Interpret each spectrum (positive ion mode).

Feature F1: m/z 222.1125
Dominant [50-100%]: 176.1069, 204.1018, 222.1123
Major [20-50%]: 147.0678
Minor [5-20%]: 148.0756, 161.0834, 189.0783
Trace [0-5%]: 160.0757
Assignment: The ion is C12H16NO3+. Retention 138 s.
Peak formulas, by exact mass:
147.0678: C9H9NO+•
148.0756: C9H10NO+ (loss of C3H6O2)
160.0757: C10H10NO+ (loss of C2H6O2)
161.0834: C10H11NO+•
176.1069: C11H14NO+ (loss of CH2O2)
204.1018: C12H14NO2+ (loss of H2O)
222.1123: precursor

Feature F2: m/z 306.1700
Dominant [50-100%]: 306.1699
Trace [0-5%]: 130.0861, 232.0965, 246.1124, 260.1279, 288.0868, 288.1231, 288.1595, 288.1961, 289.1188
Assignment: The ion is C17H24NO4+. Retention 140 s.
Peak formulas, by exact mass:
130.0861: C6H12NO2+
232.0965: C13H14NO3+ (loss of C4H10O)
246.1124: C14H16NO3+ (loss of C3H8O)
260.1279: C15H18NO3+ (loss of C2H6O)
288.1595: C17H22NO3+ (loss of H2O)
306.1699: precursor

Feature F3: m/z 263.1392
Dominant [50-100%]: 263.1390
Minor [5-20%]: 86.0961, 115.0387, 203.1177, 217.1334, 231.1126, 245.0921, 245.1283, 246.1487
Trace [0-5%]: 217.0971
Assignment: The ion is C14H19N2O3+. Retention 140 s.
Peak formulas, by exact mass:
86.0961: C5H12N+
115.0387: C5H7O3+
203.1177: C12H15N2O+ (loss of C2H4O2)
217.0971: C12H13N2O2+ (loss of C2H6O)
217.1334: C13H17N2O+ (loss of CH2O2)
231.1126: C13H15N2O2+ (loss of CH4O)
245.1283: C14H17N2O2+ (loss of H2O)
263.1390: precursor

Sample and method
Mass spectrometer: Orbitrap Fusion Lumos
Study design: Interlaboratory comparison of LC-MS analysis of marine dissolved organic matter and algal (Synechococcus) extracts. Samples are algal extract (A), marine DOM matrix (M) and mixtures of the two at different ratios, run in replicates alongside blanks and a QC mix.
Sample metadata: method: positive mode, MS2, Orbitrap Fusion Lumos; material: marine dissolved organic matter
Dataset: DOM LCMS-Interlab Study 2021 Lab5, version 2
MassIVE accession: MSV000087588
